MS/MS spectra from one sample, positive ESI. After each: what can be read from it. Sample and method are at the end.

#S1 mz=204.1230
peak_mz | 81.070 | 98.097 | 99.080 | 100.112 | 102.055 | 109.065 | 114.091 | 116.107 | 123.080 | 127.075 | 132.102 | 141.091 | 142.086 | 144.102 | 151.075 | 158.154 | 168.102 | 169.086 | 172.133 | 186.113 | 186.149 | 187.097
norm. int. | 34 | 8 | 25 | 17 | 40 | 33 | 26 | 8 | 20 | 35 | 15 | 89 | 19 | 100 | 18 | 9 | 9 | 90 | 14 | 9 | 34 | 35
label | C6H9+ | - | C6H11O+ | - | - | C7H9O+ (C2H9NO3 lost) | - | - | C8H11O+ (CH7NO3 lost) | C7H11O2+ (C2H7NO2 lost) | - | C8H13O2+ (CH5NO2 lost) | - | - | C9H11O2+ (2 H2O + NH3 lost) | - | C9H14NO2+ (2 H2O lost) | C9H13O3+ (H2O + NH3 lost) | - | C9H16NO3+ (H2O lost) | - | C9H15O4+ (NH3 lost)
Best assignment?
Ion formula C9H18NO4+; adduct and structure open. (p = 1.00). Eluted at 114 s.

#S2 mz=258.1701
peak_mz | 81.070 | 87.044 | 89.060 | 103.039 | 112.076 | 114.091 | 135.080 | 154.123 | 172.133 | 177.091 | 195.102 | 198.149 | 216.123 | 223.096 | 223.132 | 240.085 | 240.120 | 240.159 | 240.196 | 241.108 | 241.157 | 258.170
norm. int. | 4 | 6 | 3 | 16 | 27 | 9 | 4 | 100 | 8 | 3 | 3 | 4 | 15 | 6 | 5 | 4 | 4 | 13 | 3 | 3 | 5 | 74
label | - | C4H7O2+ | - | C4H7O3+ | C6H10NO+ | C6H12NO+ | - | C9H16NO+ | C9H18NO2+ (C4H6O2 lost) | - | - | - | C10H18NO4+ (C3H6 lost) | - | - | - | - | C13H22NO3+ (H2O lost) | - | - | - | C13H24NO4+ (precursor)
What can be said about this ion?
Ion formula C13H24NO4+; adduct and structure open. (p = 0.95). Eluted at 116 s.

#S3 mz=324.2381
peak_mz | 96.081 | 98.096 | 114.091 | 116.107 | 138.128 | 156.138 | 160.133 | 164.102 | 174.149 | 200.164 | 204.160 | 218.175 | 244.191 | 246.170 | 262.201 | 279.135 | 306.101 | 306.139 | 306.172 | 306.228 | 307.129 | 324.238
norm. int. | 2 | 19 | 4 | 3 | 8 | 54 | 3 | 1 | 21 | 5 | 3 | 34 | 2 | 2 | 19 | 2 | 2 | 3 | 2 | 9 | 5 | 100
label | C6H10N+ | C6H12N+ | C6H12NO+ | C6H14NO+ | C9H16N+ | C9H18NO+ | C8H18NO2+ | - | C9H20NO2+ | - | C10H22NO3+ | C11H24NO3+ | - | - | C13H28NO4+ (C2H6O2 lost) | - | - | - | - | C15H32NO5+ (H2O lost) | - | C15H34NO6+ (precursor)
What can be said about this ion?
Ion formula C15H34NO6+; adduct and structure open. (p = 0.95). Eluted at 121 s.

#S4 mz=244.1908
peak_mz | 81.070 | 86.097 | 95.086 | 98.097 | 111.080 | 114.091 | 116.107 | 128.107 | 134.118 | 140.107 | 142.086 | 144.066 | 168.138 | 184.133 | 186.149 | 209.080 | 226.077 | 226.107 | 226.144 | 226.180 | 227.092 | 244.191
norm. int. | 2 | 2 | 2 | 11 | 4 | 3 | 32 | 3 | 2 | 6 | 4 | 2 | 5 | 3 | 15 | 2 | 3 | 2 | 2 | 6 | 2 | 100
label | C6H9+ | C5H12N+ | C7H11+ | C6H12N+ | C7H11O+ | C6H12NO+ | C6H14NO+ | C7H14NO+ | C6H16NO2+ | C8H14NO+ | C7H12NO2+ | C6H10NO3+ | C10H18NO+ (C3H8O2 lost) | C10H18NO2+ (C3H8O lost) | C10H20NO2+ (C3H6O lost) | - | - | - | - | C13H24NO2+ (H2O lost) | - | C13H26NO3+ (precursor)
What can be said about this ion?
Ion formula C13H26NO3+; adduct and structure open. (p = 0.99). Eluted at 121 s.

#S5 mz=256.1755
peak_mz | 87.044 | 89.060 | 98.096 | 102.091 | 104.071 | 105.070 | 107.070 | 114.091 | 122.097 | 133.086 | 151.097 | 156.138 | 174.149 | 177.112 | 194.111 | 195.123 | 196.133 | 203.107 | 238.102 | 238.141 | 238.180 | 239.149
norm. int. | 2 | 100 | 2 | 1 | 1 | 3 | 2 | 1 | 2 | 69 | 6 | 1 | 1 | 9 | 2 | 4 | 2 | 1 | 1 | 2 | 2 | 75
label | - | C4H9O2+ (*CCOCCO) | - | - | - | - | - | - | - | C6H13O3+ (*CCOCCOCCO) | C6H15O4+ (*OCCOCCOCCO) | - | - | C8H17O4+ (*CCOCCOCCOCCO) | - | C8H19O5+ (*OCCOCCOCCOCCO) | - | - | - | - | - | C10H23O6+ (NH3 lost)
Which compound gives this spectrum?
C10H22O6, seen as [M+NH4]+; assigned to pentaethylene glycol, OCCOCCOCCOCCOCCO. (p = 0.91). Eluted at 122 s.
Ranked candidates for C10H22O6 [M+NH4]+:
pentaethylene glycol, OCCOCCOCCOCCOCCO: 0.91
none of these: 0.09

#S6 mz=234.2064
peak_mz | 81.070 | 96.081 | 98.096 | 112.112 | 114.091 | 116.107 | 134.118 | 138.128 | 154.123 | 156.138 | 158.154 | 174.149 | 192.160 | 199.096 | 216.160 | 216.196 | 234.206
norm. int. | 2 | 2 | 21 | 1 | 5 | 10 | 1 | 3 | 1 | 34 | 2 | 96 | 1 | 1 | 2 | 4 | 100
label | - | - | C6H12N+ | - | C6H12NO+ | C6H14NO+ | - | - | - | C9H18NO+ (C3H10O2 lost) | - | C9H20NO2+ (C3H8O lost) | - | - | - | - | C12H28NO3+ (precursor)
Annotation?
Ion formula C12H28NO3+; adduct and structure open. Class: Organooxygen compounds. (p = 1.00). Eluted at 123 s.

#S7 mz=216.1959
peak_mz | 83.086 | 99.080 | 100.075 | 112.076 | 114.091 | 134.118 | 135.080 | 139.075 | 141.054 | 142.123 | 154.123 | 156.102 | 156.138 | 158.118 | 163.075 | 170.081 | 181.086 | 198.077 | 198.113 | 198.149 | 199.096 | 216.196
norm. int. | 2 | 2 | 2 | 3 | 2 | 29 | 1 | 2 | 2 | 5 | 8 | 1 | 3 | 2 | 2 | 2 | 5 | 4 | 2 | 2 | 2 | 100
label | C6H11+ | C6H11O+ | C5H10NO+ | C6H10NO+ | C6H12NO+ | C6H16NO2+ (C6H10 lost) | - | - | - | C8H16NO+ (C4H10O lost) | C9H16NO+ (C3H10O lost) | - | C9H18NO+ (C3H8O lost) | C8H16NO2+ (C4H10 lost) | - | - | - | - | - | - | - | C12H26NO2+ (precursor)
Annotation?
Ion C12H26NO2+, likely [M+H]+ of C12H25NO2; structure open. (p = 0.93). Eluted at 125 s.

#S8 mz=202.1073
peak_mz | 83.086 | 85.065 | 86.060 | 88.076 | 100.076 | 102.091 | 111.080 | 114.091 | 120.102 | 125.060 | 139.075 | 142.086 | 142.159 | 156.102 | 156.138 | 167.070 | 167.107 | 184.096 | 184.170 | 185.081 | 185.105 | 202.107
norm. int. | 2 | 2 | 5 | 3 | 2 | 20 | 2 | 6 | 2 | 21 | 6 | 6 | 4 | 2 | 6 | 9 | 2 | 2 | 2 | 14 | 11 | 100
label | C6H11+ | C5H9O+ | - | - | - | - | C7H11O+ (C2H5NO3 lost) | - | - | C7H9O2+ (C2H7NO2 lost) | C8H11O2+ (CH5NO2 lost) | - | - | C8H14NO2+ (CH2O2 lost) | - | C9H11O3+ (H2O + NH3 lost) | - | C9H14NO3+ (H2O lost) | - | C9H13O4+ (NH3 lost) | - | C9H16NO4+ (precursor)
Which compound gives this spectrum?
Ion formula C9H16NO4+; adduct and structure open. (p = 1.00). Eluted at 126 s.

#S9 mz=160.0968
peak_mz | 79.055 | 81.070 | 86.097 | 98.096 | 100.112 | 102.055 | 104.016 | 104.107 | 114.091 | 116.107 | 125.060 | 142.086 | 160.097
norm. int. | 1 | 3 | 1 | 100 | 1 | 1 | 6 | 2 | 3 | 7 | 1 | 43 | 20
label | - | - | - | C6H12N+ (CH2O3 lost) | - | - | - | - | - | C6H14NO+ (CO2 lost) | - | C7H12NO2+ (H2O lost) | C7H14NO3+ (precursor)
Annotation?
Ion C7H14NO3+, likely [M+H]+ of C7H13NO3; structure open. (p = 0.93). Eluted at 127 s.
Ranked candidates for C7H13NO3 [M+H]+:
7-amino-3-oxoheptanoic acid, NCCCCC(=O)CC(=O)O: 0.10
none of these: 0.90

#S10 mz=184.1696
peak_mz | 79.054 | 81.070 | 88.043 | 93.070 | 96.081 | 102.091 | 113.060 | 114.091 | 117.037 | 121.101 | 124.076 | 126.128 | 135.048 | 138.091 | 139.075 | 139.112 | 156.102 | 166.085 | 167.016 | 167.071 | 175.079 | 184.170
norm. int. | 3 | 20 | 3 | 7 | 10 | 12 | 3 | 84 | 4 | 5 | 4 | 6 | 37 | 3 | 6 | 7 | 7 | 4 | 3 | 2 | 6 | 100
label | - | C6H9+ | - | C7H9+ (C4H13NO lost) | C6H10N+ (C5H12O lost) | C5H12NO+ (C6H10 lost) | - | C6H12NO+ (C5H10 lost) | - | C9H13+ (C2H9NO lost) | - | C8H16N+ (C3H6O lost) | - | - | - | C9H15O+ (C2H7N lost) | - | - | - | - | - | C11H22NO+ (precursor)
Which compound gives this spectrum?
Ion formula C11H22NO+; adduct and structure open. (p = 0.98). Eluted at 129 s.

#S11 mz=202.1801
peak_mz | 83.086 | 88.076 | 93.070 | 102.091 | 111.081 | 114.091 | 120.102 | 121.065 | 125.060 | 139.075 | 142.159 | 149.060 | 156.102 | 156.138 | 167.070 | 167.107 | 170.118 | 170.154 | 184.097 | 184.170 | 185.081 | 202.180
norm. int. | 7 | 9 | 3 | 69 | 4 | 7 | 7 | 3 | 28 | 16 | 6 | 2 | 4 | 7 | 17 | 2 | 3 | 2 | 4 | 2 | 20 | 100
label | C6H11+ | - | - | - | C7H11O+ (C4H13NO lost) | - | - | - | - | - | - | - | - | C9H18NO+ (C2H6O lost) | - | - | - | - | - | - | - | C11H24NO2+ (precursor)
What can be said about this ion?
Ion formula C11H24NO2+; adduct and structure open. (p = 0.95). Eluted at 131 s.

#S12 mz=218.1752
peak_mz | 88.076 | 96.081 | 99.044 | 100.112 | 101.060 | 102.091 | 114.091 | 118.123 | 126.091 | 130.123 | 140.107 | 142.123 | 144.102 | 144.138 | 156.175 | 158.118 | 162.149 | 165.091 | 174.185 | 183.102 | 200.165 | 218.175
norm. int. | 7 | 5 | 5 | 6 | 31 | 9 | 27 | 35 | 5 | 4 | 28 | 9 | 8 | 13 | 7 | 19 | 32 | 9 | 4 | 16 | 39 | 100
label | C4H10NO+ | C6H10N+ | C5H7O2+ | C6H14N+ | C5H9O2+ | C5H12NO+ | C6H12NO+ | C6H16NO+ | - | C7H16NO+ (C4H8O2 lost) | C8H14NO+ (C3H10O2 lost) | C8H16NO+ (C3H8O2 lost) | C7H14NO2+ (C4H10O lost) | C8H18NO+ (C3H6O2 lost) | C10H22N+ (CH2O3 lost) | C8H16NO2+ (C3H8O lost) | C8H20NO2+ (C3H4O lost) | - | C10H24NO+ (CO2 lost) | - | C11H22NO2+ (H2O lost) | C11H24NO3+ (precursor)
Which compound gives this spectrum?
Ion formula C11H24NO3+; adduct and structure open. (p = 0.97). Eluted at 131 s.

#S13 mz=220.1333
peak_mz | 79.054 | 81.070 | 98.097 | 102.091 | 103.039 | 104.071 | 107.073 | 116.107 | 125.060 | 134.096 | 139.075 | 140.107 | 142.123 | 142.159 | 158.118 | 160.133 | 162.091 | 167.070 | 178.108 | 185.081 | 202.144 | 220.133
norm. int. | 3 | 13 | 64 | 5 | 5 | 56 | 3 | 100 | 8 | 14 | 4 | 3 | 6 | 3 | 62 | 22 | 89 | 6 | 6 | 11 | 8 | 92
label | - | C6H9+ | C6H12N+ | C5H12NO+ | - | C4H10NO2+ | - | C6H14NO+ | C7H9O2+ (C6H9N lost) | C9H12N+ (C4H6O2 lost) | - | - | - | - | - | - | C10H12NO+ (C3H6O lost) | - | - | - | - | C13H18NO2+ (precursor)
What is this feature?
Ion formula C13H18NO2+; adduct and structure open. (p = 0.96). Eluted at 133 s.

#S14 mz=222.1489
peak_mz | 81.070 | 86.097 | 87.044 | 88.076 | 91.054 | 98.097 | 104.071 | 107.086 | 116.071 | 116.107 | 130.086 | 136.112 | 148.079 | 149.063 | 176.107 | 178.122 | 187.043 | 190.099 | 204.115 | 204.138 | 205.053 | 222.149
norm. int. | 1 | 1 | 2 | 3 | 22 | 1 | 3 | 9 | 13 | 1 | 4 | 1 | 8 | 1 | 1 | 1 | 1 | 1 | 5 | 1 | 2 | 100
label | C6H9+ | C5H12N+ | C4H7O2+ | C4H10NO+ | C7H7+ | - | C4H10NO2+ | C8H11+ | C5H10NO2+ | - | C6H12NO2+ (C7H8 lost) | C9H14N+ (C4H6O2 lost) | - | - | C11H14NO+ (C2H6O lost) | C11H16NO+ (C2H4O lost) | - | - | C13H16O2+• | C13H18NO+ (H2O lost) | - | C13H20NO2+ (precursor)
What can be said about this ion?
Ion formula C13H20NO2+; adduct and structure open. (p = 0.99). Eluted at 135 s.

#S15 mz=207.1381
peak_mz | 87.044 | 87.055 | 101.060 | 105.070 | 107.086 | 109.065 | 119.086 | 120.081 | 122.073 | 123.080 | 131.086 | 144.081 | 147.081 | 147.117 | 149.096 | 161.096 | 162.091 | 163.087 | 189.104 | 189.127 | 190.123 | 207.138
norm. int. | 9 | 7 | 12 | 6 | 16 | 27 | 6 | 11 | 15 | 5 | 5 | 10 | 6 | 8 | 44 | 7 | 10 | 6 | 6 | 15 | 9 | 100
label | C4H7O2+ | - | C5H9O2+ | C8H9+ | C8H11+ | C7H9O+ (C6H10O lost) | C9H11+ (C4H8O2 lost) | - | C8H10O+• | C8H11O+ (C5H8O lost) | C10H11+ (C3H8O2 lost) | - | C10H11O+ (C3H8O lost) | C11H15+ (C2H4O2 lost) | C10H13O+ (C3H6O lost) | C11H13O+ (C2H6O lost) | - | - | - | C13H17O+ (H2O lost) | - | C13H19O2+ (precursor)
Annotation?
Precursor ion composition C13H19O2+; no structure assigned. Eluted at 137 s.

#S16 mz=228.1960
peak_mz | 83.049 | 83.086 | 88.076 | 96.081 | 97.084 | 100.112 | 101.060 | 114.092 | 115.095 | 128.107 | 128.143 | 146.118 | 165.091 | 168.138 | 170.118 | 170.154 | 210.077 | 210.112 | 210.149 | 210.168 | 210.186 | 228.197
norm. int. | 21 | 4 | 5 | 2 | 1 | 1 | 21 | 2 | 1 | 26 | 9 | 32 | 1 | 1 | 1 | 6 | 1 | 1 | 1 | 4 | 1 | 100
label | C5H7O+ | C6H11+ | C4H10NO+ | C6H10N+ | - | C6H14N+ | C5H9O2+ | C6H12NO+ | - | C7H14NO+ | C8H18N+ | C7H16NO2+ (C6H10 lost) | - | - | - | C10H20NO+ (C3H6O lost) | - | - | - | - | - | C13H26NO2+ (precursor)
Best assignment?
Ion formula C13H26NO2+; adduct and structure open. (p = 0.91). Eluted at 140 s.

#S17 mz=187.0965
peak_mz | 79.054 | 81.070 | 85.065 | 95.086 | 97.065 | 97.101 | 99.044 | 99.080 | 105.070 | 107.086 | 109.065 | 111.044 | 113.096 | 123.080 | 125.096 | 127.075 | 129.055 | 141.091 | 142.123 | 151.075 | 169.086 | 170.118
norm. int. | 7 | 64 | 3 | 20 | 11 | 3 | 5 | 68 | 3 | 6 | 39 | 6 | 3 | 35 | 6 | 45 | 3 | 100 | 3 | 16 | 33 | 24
label | C6H7+ | C6H9+ | - | C7H11+ (C2H4O4 lost) | C6H9O+ (C3H6O3 lost) | - | C5H7O2+ (C4H8O2 lost) | C6H11O+ (C3H4O3 lost) | - | C8H11+ (CH4O4 lost) | C7H9O+ (C2H6O3 lost) | C6H7O2+ (C3H8O2 lost) | - | C8H11O+ (CH2O2 + H2O lost) | C8H13O+ (CH2O3 lost) | C7H11O2+ (C2H4O2 lost) | - | C8H13O2+ (CH2O2 lost) | - | C9H11O2+ (2 H2O lost) | C9H13O3+ (H2O lost) | -
Annotation?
Ion C9H15O4+, likely [M+H]+ of C9H14O4; structure open. (p = 0.96). Eluted at 143 s.

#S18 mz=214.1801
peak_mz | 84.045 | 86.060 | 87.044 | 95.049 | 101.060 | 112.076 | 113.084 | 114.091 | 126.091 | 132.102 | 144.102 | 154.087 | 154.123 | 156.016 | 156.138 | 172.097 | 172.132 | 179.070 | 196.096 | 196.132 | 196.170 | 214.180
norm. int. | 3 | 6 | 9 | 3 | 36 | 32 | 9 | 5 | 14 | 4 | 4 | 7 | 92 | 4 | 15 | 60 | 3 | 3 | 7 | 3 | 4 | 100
label | - | C4H8NO+ | C4H7O2+ | - | C5H9O2+ | C6H10NO+ | - | C6H12NO+ | C7H12NO+ (C5H12O lost) | C6H14NO2+ (C6H10 lost) | C7H14NO2+ (C5H10 lost) | - | C9H16NO+ (C3H8O lost) | - | C9H18NO+ (C3H6O lost) | - | - | - | - | - | C12H22NO+ (H2O lost) | C12H24NO2+ (precursor)
Which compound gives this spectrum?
Ion formula C12H24NO2+; adduct and structure open. (p = 0.99). Eluted at 144 s.

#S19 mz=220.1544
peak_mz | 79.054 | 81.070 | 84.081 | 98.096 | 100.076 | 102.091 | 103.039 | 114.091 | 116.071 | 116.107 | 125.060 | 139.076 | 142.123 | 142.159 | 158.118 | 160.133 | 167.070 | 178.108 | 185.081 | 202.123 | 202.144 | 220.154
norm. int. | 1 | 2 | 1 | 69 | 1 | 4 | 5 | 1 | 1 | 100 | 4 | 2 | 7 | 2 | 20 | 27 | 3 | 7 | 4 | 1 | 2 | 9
label | - | - | - | C6H12N+ | - | - | C4H7O3+ | - | - | C6H14NO+ | - | - | C8H16NO+ (C2H6O3 lost) | - | C8H16NO2+ (C2H6O2 lost) | C8H18NO2+ (C2H4O2 lost) | - | C7H16NO4+ (C3H6 lost) | - | - | - | C10H22NO4+ (precursor)
Best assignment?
Ion formula C10H22NO4+; adduct and structure open. (p = 1.00). Eluted at 144 s.

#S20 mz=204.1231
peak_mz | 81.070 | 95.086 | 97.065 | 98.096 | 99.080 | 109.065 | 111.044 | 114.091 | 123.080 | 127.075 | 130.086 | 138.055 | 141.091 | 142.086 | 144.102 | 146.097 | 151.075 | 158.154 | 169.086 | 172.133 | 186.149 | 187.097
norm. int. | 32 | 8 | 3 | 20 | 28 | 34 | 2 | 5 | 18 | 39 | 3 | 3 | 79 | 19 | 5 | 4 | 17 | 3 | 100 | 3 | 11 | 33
label | C6H9+ | C7H11+ | - | - | C6H11O+ | C7H9O+ (C2H9NO3 lost) | - | - | C8H11O+ (CH7NO3 lost) | C7H11O2+ (C2H7NO2 lost) | - | - | C8H13O2+ (CH5NO2 lost) | - | - | - | C9H11O2+ (2 H2O + NH3 lost) | - | C9H13O3+ (H2O + NH3 lost) | - | - | C9H15O4+ (NH3 lost)
Annotation?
Ion formula C9H18NO4+; adduct and structure open. (p = 1.00). Eluted at 144 s.

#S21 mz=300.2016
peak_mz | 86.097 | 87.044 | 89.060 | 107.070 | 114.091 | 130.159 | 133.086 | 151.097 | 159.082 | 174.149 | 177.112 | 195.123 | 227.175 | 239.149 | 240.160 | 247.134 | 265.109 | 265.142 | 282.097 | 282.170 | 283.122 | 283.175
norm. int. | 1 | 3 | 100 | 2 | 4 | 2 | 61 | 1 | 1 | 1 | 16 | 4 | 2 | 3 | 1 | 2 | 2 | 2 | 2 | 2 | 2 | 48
label | - | - | C4H9O2+ (*CCOCCO) | - | - | - | C6H13O3+ (*CCOCCOCCO) | - | - | - | - | - | - | - | - | - | - | - | - | - | - | C12H27O7+ (NH3 lost)
Best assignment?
C12H26O7, seen as [M+NH4]+; assigned to Hexaethylene glycol, OCCOCCOCCOCCOCCOCCO. (p = 0.95). Eluted at 146 s.
Ranked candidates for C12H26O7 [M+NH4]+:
Hexaethylene glycol, OCCOCCOCCOCCOCCOCCO: 0.95
none of these: 0.05

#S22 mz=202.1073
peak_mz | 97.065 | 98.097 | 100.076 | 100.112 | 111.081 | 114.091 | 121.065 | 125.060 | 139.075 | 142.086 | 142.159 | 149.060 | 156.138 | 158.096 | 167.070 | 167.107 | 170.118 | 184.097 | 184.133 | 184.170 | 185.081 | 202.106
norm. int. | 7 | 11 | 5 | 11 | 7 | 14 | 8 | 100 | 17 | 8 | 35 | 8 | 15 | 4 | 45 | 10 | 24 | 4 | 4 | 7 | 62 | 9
label | C6H9O+ | - | - | - | C7H11O+ (C2H5NO3 lost) | - | C8H9O+ (CH7NO3 lost) | C7H9O2+ (C2H7NO2 lost) | C8H11O2+ (CH5NO2 lost) | - | - | C9H9O2+ (2 H2O + NH3 lost) | - | - | C9H11O3+ (H2O + NH3 lost) | - | - | C9H14NO3+ (H2O lost) | - | - | C9H13O4+ (NH3 lost) | C9H16NO4+ (precursor)
Identity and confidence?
Ion formula C9H16NO4+; adduct and structure open. (p = 1.00). Eluted at 146 s.

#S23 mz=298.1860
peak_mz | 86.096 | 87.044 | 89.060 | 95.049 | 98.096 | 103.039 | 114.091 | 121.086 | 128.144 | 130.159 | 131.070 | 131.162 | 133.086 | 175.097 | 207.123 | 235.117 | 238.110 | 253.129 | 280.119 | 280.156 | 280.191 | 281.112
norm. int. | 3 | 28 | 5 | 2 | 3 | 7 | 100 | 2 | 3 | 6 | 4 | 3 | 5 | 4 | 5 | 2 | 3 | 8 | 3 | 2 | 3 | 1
label | - | C4H7O2+ | C4H9O2+ | - | - | C4H7O3+ | - | - | - | - | C6H11O3+ | - | C6H13O3+ | - | C9H19O5+ (C3H9NO2 lost) | - | - | C10H21O7+ (C2H7N lost) | - | - | - | -
What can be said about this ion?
Ion formula C12H28NO7+; adduct and structure open. (p = 0.97). Eluted at 151 s.

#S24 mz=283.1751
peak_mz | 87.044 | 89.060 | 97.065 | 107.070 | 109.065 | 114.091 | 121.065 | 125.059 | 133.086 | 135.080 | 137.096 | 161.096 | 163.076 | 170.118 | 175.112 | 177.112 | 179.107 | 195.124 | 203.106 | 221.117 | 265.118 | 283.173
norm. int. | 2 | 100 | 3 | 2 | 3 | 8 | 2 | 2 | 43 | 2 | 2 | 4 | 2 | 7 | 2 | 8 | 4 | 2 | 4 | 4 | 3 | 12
label | C4H7O2+ | C4H9O2+ | - | - | - | - | - | - | C6H13O3+ | - | - | - | - | - | - | C8H17O4+ | - | C8H19O5+ (C4H8O2 lost) | - | - | - | C12H27O7+ (precursor)
Which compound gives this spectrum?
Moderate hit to Hexaethylene glycol, OCCOCCOCCOCCOCCOCCO; C12H26O7 as [M+H]+. The formula is firmer than the structure. Belongs to Organooxygen compounds. Eluted at 154 s.

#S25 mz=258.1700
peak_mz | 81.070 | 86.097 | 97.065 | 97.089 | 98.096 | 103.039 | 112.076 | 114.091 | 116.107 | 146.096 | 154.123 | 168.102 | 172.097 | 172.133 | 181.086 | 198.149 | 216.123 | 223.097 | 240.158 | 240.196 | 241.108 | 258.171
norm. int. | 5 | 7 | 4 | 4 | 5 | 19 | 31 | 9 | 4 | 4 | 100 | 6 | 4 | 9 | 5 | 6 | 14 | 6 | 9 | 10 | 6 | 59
label | C6H9+ | C5H12N+ | C6H9O+ | - | C6H12N+ | C4H7O3+ | C6H10NO+ | C6H12NO+ | C6H14NO+ | C10H12N+ | C9H16NO+ | C9H14NO2+ (C4H10O2 lost) | C8H14NO3+ (C5H10O lost) | C9H18NO2+ (C4H6O2 lost) | C10H13O3+ (C3H11NO lost) | C11H20NO2+ (C2H4O2 lost) | C10H18NO4+ (C3H6 lost) | - | - | - | - | C13H24NO4+ (precursor)
Identity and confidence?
Ion formula C13H24NO4+; adduct and structure open. (p = 0.95). Eluted at 156 s.

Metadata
Source given for the study: environmental samples
MS platform: Q Exactive
Study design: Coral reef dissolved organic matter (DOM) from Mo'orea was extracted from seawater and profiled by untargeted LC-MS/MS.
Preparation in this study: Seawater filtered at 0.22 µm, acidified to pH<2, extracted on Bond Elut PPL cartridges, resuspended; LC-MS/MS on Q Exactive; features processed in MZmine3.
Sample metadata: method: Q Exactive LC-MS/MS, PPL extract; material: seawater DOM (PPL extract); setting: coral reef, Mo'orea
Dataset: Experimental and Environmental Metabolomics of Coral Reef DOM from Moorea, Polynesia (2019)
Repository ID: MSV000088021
